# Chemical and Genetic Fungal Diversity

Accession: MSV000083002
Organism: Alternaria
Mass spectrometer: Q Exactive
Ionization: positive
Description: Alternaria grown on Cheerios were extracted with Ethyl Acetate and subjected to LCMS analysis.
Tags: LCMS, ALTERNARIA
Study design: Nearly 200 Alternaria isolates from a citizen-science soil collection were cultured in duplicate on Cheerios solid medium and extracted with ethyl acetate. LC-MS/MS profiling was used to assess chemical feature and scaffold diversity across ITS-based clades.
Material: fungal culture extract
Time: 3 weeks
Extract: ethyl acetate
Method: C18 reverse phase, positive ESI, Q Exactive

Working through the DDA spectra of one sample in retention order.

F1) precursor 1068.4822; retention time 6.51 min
87.0438;9 <C4H7O2+>
155.0698;100 <C8H11O3+>
156.0730;3
173.0804;9 <C8H13O4+>
241.1063;20 <C12H17O5+>
259.1169;12 <C12H19O6+>
327.1428;7 <C16H23O7+>
345.1532;11 <C16H25O8+>
431.1897;5 <C20H31O10+>
517.2263;2
Annotation: Ion C48H78NO25+, likely [M+NH4]+ of C48H74O25; structure open. Class: Carboxylic acids and derivatives.
Ranked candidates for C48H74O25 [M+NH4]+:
  CC(O)CC(=O)OC(C)CC(=O)OC(C)CC(=O)OC(C)CC(=O)OC(C)CC(=O)OC(C)CC(=O)OC(C)CC(=O)OC(C)CC(=O)OC(C)CC(=O)OC(C)CC(=O)OC(C)CC(=O)OC(C)CC(=O)O (in silico), p=0.21
  other, p=0.79

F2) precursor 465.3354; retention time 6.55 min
69.0698;74 <C5H9+>
81.0697;28 <C6H9+>
95.0853;40 <C7H11+>
97.0646;100 <C6H9O+>
107.0853;29 <C8H11+>
109.1011;24 <C8H13+>
111.0802;31 <C7H11O+>
121.1009;30
123.1165;26 <C9H15+>
133.1009;30 <C10H13+>
139.1114;35 <C9H15O+>
145.1009;26 <C11H13+>
147.1164;23 <C11H15+>
157.1009;26 <C12H13+>
159.1165;22 <C12H15+>
171.1162;25 <C13H15+>
173.1321;21 <C13H17+>
183.1165;26 <C14H15+>
185.1322;27 <C14H17+>
197.1318;26 <C15H17+>
209.1323;24 <C16H17+>
249.1629;28 <C19H21+>
251.1790;21 <C19H23+>
267.1736;26 <C19H23O+>
326.2230;22 <C22H30O2+•>
335.2357;46 <C24H31O+>
353.2461;55 <C24H33O2+>
447.3252;92 <C31H43O2+>
Annotation: Ion formula C31H45O3+; adduct and structure open.

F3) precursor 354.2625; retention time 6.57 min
57.0701;26 <C4H9+>
67.0542;11 <C5H7+>
69.0697;9 <C5H9+>
71.0854;35 <C5H11+>
81.0697;19 <C6H9+>
93.0696;8 <C7H9+>
95.0853;20 <C7H11+>
99.0801;8 <C6H11O+>
109.1009;18 <C8H13+>
119.0854;8 <C9H11+>
121.1009;9
123.1164;7 <C9H15+>
136.1117;7 <C9H14N+>
137.0959;11 <C9H13O+>
165.0906;19 <C10H13O2+>
169.1582;8 <C11H21O+>
182.1172;86 <C10H16NO2+>
183.1012;21 <C10H15O3+>
183.1376;16 <C11H19O2+>
196.1331;9 <C11H18NO2+>
200.1277;100 <C10H18NO3+>
224.1275;36 <C12H18NO3+>
242.1380;52 <C12H20NO4+>
251.2365;9 <C17H31O+>
294.2427;17 <C18H32NO2+>
312.2525;87 <C18H34NO3+>
313.2551;11
354.2630;63 <precursor>
Annotation: Ion formula C20H36NO4+; adduct and structure open.

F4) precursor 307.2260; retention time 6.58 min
55.0545;8 <C4H7+>
57.0701;3
59.0493;3
67.0542;10 <C5H7+>
69.0698;5 <C5H9+>
79.0541;12 <C6H7+>
81.0333;25 <C5H5O+>
81.0697;23 <C6H9+>
83.0490;7 <C5H7O+>
83.0853;22 <C6H11+>
91.0540;5 <C7H7+>
93.0697;8 <C7H9+>
95.0489;26 <C6H7O+>
95.0853;9 <C7H11+>
105.0697;8 <C8H9+>
107.0853;11 <C8H11+>
109.0646;69 <C7H9O+>
119.0852;6 <C9H11+>
131.0852;3
137.0594;100 <C8H9O2+>
138.0627;5
145.1011;3
147.1165;10 <C11H15+>
165.1270;56 <C11H17O+>
166.1308;3
229.1944;3
275.1998;16 <C18H27O2+>
307.2263;51 <precursor>
Annotation: Ion formula C19H31O3+; adduct and structure open.

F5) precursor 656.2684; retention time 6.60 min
69.0698;10 <C5H9+>
81.0698;13 <C6H9+>
259.0959;32 <C15H15O4+>
260.1037;15 <C15H16O4+•>
361.1426;16 <C23H21O4+>
377.1380;11 <C23H21O5+>
379.1163;28 <C22H19O6+>
389.1404;15
405.1318;20 <C24H21O6+>
407.1099;26
421.1251;10
423.1433;15 <C24H23O7+>
439.1376;10 <C24H23O8+>
445.1583;22 <C19H27NO11+•>
449.1217;15 <C25H21O8+>
455.1842;15
473.1949;45 <C29H29O6+>
483.1787;17
491.2054;45 <C29H31O7+>
501.1899;68
502.1931;14
519.2004;100 <C30H31O8+>
520.2036;14
537.2110;46 <C30H33O9+>
551.2268;15 <C31H35O9+>
561.2107;31 <C32H33O9+>
579.2209;94 <C32H35O10+>
580.2242;20
Annotation: Ion formula C34H42NO12+; adduct and structure open.

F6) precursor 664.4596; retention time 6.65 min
57.0701;51 <C4H9+>
69.0699;6 <C5H9+>
81.0697;11 <C6H9+>
87.0439;20 <C4H7O2+>
89.0595;100 <C4H9O2+>
93.0697;6 <C7H9+>
95.0854;12 <C7H11+>
107.0853;8 <C8H11+>
109.1010;10 <C8H13+>
119.0854;7 <C9H11+>
121.0645;18 <C8H9O+>
121.1009;8
123.1164;5 <C9H15+>
131.0701;9 <C6H11O3+>
133.0857;63 <C6H13O3+>
135.1166;8 <C10H15+>
147.0801;11 <C10H11O+>
149.0961;5 <C10H13O+>
149.1322;7 <C11H17+>
165.0907;14 <C10H13O2+>
177.1119;20 <C8H17O4+>
184.0730;13 <C9H12O4+•>
191.1062;5 <C12H15O2+>
233.1895;27 <C16H25O+>
277.2155;33 <C18H29O2+>
321.2413;6 <C20H33O3+>
647.4343;11 <C34H63O11+>
664.4608;12 <precursor>
Annotation: Ion C34H66NO11+, likely [M+NH4]+ of C34H62O11; structure open.
Ranked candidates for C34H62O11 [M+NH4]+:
  Oxtoxynol-10, CC(C)(C)CC(C)(C)c1ccc(OCCOCCOCCOCCOCCOCCOCCOCCOCCOCCO)cc1, p=0.48
  CCCCCCCCc1ccc(OCCOCCOCCOCCOCCOCCOCCOCCOCCOCCO)cc1, p=0.10
  other, p=0.42

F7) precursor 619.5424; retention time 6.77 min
69.0698;16 <C5H9+>
71.0490;20 <C4H7O+>
81.0697;68 <C6H9+>
93.0697;43 <C7H9+>
95.0853;99 <C7H11+>
105.0696;21 <C8H9+>
107.0852;61 <C8H11+>
109.1009;100 <C8H13+>
119.0852;37 <C9H11+>
121.1009;87
123.1165;51 <C9H15+>
127.1114;31 <C8H15O+>
133.1008;42 <C10H13+>
135.1165;76 <C10H15+>
147.1164;39 <C11H15+>
149.1321;63 <C11H17+>
153.1269;29 <C10H17O+>
159.1164;24 <C12H15+>
161.1320;45 <C12H17+>
163.1476;45 <C12H19+>
173.1320;24 <C13H17+>
175.1476;34 <C13H19+>
177.1633;24 <C13H21+>
187.1477;18 <C14H19+>
189.1633;33 <C14H21+>
203.1789;29 <C15H23+>
217.1944;16 <C16H25+>
619.5422;21 <precursor>
Annotation: Formula only (level 4): ion C43H71O2+; adduct uncertain.

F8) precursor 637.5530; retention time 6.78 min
69.0698;16 <C5H9+>
71.0490;17 <C4H7O+>
81.0697;69 <C6H9+>
93.0697;42 <C7H9+>
95.0853;97 <C7H11+>
105.0697;20 <C8H9+>
107.0853;55 <C8H11+>
109.1010;100 <C8H13+>
119.0853;34 <C9H11+>
121.1009;76
123.1165;47 <C9H15+>
127.1114;31 <C8H15O+>
133.1008;39 <C10H13+>
135.1165;72 <C10H15+>
147.1165;38 <C11H15+>
149.1322;63 <C11H17+>
153.1271;29 <C10H17O+>
159.1165;24 <C12H15+>
161.1321;42 <C12H17+>
163.1476;46 <C12H19+>
173.1320;22 <C13H17+>
175.1478;34 <C13H19+>
177.1636;21 <C13H21+>
187.1478;17 <C14H19+>
189.1634;35 <C14H21+>
201.1634;16 <C15H21+>
203.1790;30 <C15H23+>
217.1946;18 <C16H25+>
Annotation: Ion C43H73O3+; neutral C43H72O3, RDBE 8; structure open.

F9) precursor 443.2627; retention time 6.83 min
55.0181;11 <C3H3O+>
57.0337;21 <C3H5O+>
57.0701;9 <C4H9+>
69.0698;20 <C5H9+>
75.0440;100 <C3H7O2+>
81.0334;5 <C5H5O+>
81.0698;14 <C6H9+>
83.0854;11 <C6H11+>
85.0282;15 <C4H5O2+>
95.0854;21 <C7H11+>
97.1010;13 <C7H13+>
103.0388;56 <C4H7O3+>
109.1010;14 <C8H13+>
119.0854;8 <C9H11+>
121.1009;6
123.1166;8 <C9H15+>
129.0180;8 <C5H5O4+>
131.0337;29 <C5H7O4+>
135.1166;6 <C10H15+>
137.1323;9 <C10H17+>
139.1115;13 <C9H15O+>
141.0180;12 <C6H5O4+>
151.1115;5 <C10H15O+>
159.0285;41 <C6H7O5+>
161.1321;9 <C12H17+>
249.2208;9 <C17H29O+>
425.2527;15 <C23H37O7+>
426.0961;16
Annotation: Tentative composition C23H39O8+.

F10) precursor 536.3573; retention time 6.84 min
75.0439;9 <C3H7O2+>
81.0698;2
95.0853;3
101.0596;3
107.0487;2
117.0907;7 <C6H13O2+>
119.0697;2
135.0802;77 <C9H11O+>
136.0834;4
153.0881;3
173.0957;18 <C12H13O+>
175.1116;3
183.0987;2
191.1063;4
209.1168;100 <C12H17O3+>
210.1200;7
235.1317;2
251.1636;63 <C15H23O3+>
252.1667;5
253.1425;3
309.2052;14 <C18H29O4+>
Annotation: Ion C30H50NO7+, likely [M+NH4]+ of C30H46O7; structure open. Class: Benzene and substituted derivatives.

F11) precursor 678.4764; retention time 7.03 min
57.0701;15 <C4H9+>
71.0854;38 <C5H11+>
73.0647;2
85.1010;24 <C6H13+>
87.0439;21 <C4H7O2+>
89.0595;100 <C4H9O2+>
107.0700;3
121.0645;14 <C8H9O+>
130.0861;5
131.0700;9 <C6H11O3+>
133.0857;69 <C6H13O3+>
135.0801;3
147.0802;9 <C10H11O+>
149.0958;5 <C10H13O+>
163.1115;3
165.0907;10 <C10H13O2+>
175.0965;5 <C8H15O4+>
177.1119;23 <C8H17O4+>
191.1063;3
209.1168;4
221.1373;4
247.2051;22 <C17H27O+>
273.2209;4
291.2312;27 <C19H31O2+>
292.2344;3
335.2572;5 <C21H35O3+>
661.4501;8 <C35H65O11+>
678.4774;7 <precursor>
Annotation: Ion formula C35H68NO11+; adduct and structure open. Class: Phenol ethers.

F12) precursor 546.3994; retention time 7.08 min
57.0701;17 <C4H9+>
71.0855;43 <C5H11+>
85.1010;28 <C6H13+>
87.0439;12 <C4H7O2+>
89.0595;100
93.0697;3
107.0702;3
121.0646;29 <C8H9O+>
130.0860;5
131.0702;4
133.0857;74
147.0802;9 <C10H11O+>
149.0959;4
163.1116;3
165.0907;23 <C10H13O2+>
177.1119;23
191.1062;4
209.1169;11 <C12H17O3+>
221.1375;3
247.2052;25 <C17H27O+>
291.2313;31 <C19H31O2+>
292.2350;4
315.1795;4
335.2574;8
403.2316;20 <C20H35O8+>
529.3727;23 <C29H53O8+>
530.3764;4
546.4009;5 <precursor>
Annotation: Ion formula C29H56NO8+; adduct and structure open. Class: Benzene and substituted derivatives.

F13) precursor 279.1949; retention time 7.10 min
55.0545;1 <C4H7+>
57.0701;1 <C4H9+>
67.0543;1 <C5H7+>
69.0699;2 <C5H9+>
81.0697;2 <C6H9+>
83.0125;1 <C4H3O2+>
93.0697;1 <C7H9+>
95.0854;2 <C7H11+>
97.1010;1 <C7H13+>
105.0696;1 <C8H9+>
107.0854;1 <C8H11+>
109.1010;1 <C8H13+>
121.1009;1
123.1167;1 <C9H15+>
131.0853;1 <C10H11+>
133.1009;1 <C10H13+>
135.1167;1 <C10H15+>
139.0750;1 <C8H11O2+>
140.0339;1
145.1010;1 <C11H13+>
149.0231;3
173.1322;1 <C13H17+>
177.0909;1 <C11H13O2+>
181.0854;3 <C10H13O3+>
207.1012;2 <C12H15O3+>
208.1092;11 <C12H16O3+•>
209.1154;2
279.1951;100 <precursor>
Annotation: Ion C17H27O3+, likely [M+H]+ of C17H26O3; structure open.
Ranked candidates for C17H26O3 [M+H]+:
  Fusarester B, CCC(C)CC(C)C=C(C)c1cc(=O)c(C)c(OC)o1, p=0.21
  other, p=0.79

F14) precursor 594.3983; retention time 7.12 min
55.0545;3
57.0337;2
57.0701;3
83.0854;2
101.0595;10 <C5H9O2+>
101.0959;7 <C6H13O+>
107.0489;2
119.0700;6 <C5H11O3+>
135.0801;89 <C9H11O+>
136.0836;4
173.0957;41 <C12H13O+>
174.0992;3
175.1113;7 <C12H15O+>
175.1325;5 <C9H19O3+>
191.1063;9 <C12H15O2+>
235.1323;5 <C14H19O3+>
253.1428;14 <C14H21O4+>
305.1527;2
309.2052;100 <C18H29O4+>
310.2087;11
Annotation: Ion C33H56NO8+, likely [M+NH4]+ of C33H52O8; structure open. Class: Benzene and substituted derivatives.
Ranked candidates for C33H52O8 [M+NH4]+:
  CCCCOCCOCC(O)COc1ccc(C(C)(C)c2ccc(OCC(O)COCCOCCCC)cc2)cc1 (in silico), p=0.21
  other, p=0.79

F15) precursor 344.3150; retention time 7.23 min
55.0546;3
57.0702;4
60.0446;50 <C2H6NO+>
67.0543;12 <C5H7+>
69.0699;7 <C5H9+>
70.0651;5 <C4H8N+>
71.0856;3
81.0698;16 <C6H9+>
83.0853;7 <C6H11+>
95.0490;3
95.0854;18 <C7H11+>
97.1010;7 <C7H13+>
102.0548;4 <C4H8NO2+>
102.0912;4 <C5H12NO+>
109.1011;11 <C8H13+>
111.1164;2
121.1008;2
123.0442;2
123.1165;6 <C9H15+>
137.1322;2
254.2837;4
266.2838;38 <C18H36N+>
267.2872;4
284.2944;23 <C18H38NO+>
308.2942;14 <C20H38NO+>
326.3046;100 <C20H40NO2+>
327.3078;12
344.3137;3 <precursor>
Annotation: Lipid Cer 20:0;O2 (C20H41NO3, [M+H]+); chains and positions are not fixed.

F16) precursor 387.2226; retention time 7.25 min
72.0807;100 <C4H10N+>
73.0840;2
86.0598;21 <C4H8NO+>
171.1489;2
175.1074;4
185.1281;91 <C9H17N2O2+>
186.1316;5
199.1443;4
213.1229;63 <C10H17N2O3+>
214.1068;4 <C10H16NO4+>
214.1263;4
312.1910;34 <C15H26N3O4+>
313.1941;4
387.2227;12 <precursor>
Annotation: Ion C17H31N4O6+, likely [M+H]+ of C17H30N4O6; structure open. Class: Polypeptides.
Ranked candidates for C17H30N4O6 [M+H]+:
  CC(C)C(NC(=O)C1CC(O)CN1)C(=O)NC(C(=O)NCC(=O)O)C(C)C (in silico), p=0.20
  other, p=0.80

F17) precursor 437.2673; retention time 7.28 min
69.0698;4 <C5H9+>
71.0854;2 <C5H11+>
81.0697;3 <C6H9+>
83.0853;3 <C6H11+>
95.0853;4 <C7H11+>
123.1166;7 <C9H15+>
223.1112;2 <C16H15O+>
239.1056;2 <C16H15O2+>
241.1213;3 <C16H17O2+>
249.1269;2 <C18H17O+>
251.1061;2 <C17H15O2+>
253.0853;2 <C16H13O3+>
253.1218;3 <C17H17O2+>
267.1013;2 <C17H15O3+>
267.1375;4 <C18H19O2+>
269.1167;2 <C17H17O3+>
277.1219;3 <C19H17O2+>
278.1285;2
279.1370;2 <C19H19O2+>
280.1090;6 <C18H16O3+•>
295.1321;26 <C19H19O3+>
296.1360;4
297.1477;2 <C19H21O3+>
335.1626;3 <C22H23O3+>
337.1791;3 <C22H25O3+>
353.1736;5 <C22H25O4+>
419.2564;3 <C28H35O3+>
437.2674;100 <precursor>
Annotation: Tentative composition C28H37O4+.

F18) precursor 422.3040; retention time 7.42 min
57.0701;8 <C4H9+>
69.0699;13 <C5H9+>
71.0854;8 <C5H11+>
81.0698;12 <C6H9+>
83.0853;7 <C6H11+>
86.0962;28 <C5H12N+>
95.0853;16 <C7H11+>
105.0697;11 <C8H9+>
107.0854;12 <C8H11+>
109.1009;12 <C8H13+>
119.0853;14 <C9H11+>
121.1010;15
123.1166;11 <C9H15+>
133.1009;15 <C10H13+>
135.1166;8 <C10H15+>
147.1165;23 <C11H15+>
159.1166;7 <C12H15+>
161.1320;20 <C12H17+>
175.1479;11 <C13H19+>
185.1323;10 <C14H17+>
203.1426;48 <C14H19O+>
220.1692;34 <C14H22NO+>
291.2094;9 <C22H27+>
298.2151;9 <C20H28NO+>
394.3094;72 <C27H40NO+>
395.3136;13
404.2943;18 <C28H38NO+>
422.3029;100 <precursor>
Annotation: Tentative composition C28H40NO2+.

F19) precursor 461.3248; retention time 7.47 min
57.0701;19 <C4H9+>
69.0698;100 <C5H9+>
81.0697;11 <C6H9+>
83.0854;29 <C6H11+>
95.0853;10 <C7H11+>
107.0853;7 <C8H11+>
109.1010;8 <C8H13+>
125.1322;16 <C9H17+>
133.1009;7 <C10H13+>
143.0700;41 <C7H11O3+>
145.0645;22 <C10H9O+>
149.1322;6 <C11H17+>
159.0801;24 <C11H11O+>
205.0855;6 <C12H13O3+>
227.1790;9 <C17H23+>
255.1738;6 <C18H23O+>
273.1844;14 <C18H25O2+>
283.1689;12
301.1790;13 <C19H25O3+>
343.2623;7 <C23H35O2+>
365.2828;41 <C26H37O+>
366.2864;8
379.2985;10 <C27H39O+>
407.2935;12 <C28H39O2+>
425.3040;45 <C28H41O3+>
426.3072;9
443.3147;23 <C28H43O4+>
461.3280;8 <precursor>
Annotation: Ion formula C28H45O5+; adduct and structure open.

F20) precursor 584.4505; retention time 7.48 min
62.0601;4
81.0697;11 <C6H9+>
84.0806;6 <C5H10N+>
95.0853;3
101.0230;3
102.0911;27 <C5H12NO+>
123.1166;29 <C9H15+>
145.0493;10 <C6H9O4+>
283.2625;42 <C18H35O2+>
284.2661;4
300.2883;3
340.3200;100 <C21H42NO2+>
341.3234;11
366.3360;5 <C23H44NO2+>
584.4507;46 <precursor>
Annotation: Ion C33H62NO7+, likely [M+H]+ of C33H61NO7; structure open. Class: Fatty Acyls.
Ranked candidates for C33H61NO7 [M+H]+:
  CCCCCCCCCCCCCCCC(=O)OCCN1C(C)(C)CC(OC(=O)CCC(=O)OCCO)CC1(C)C (in silico), p=0.19
  other, p=0.81
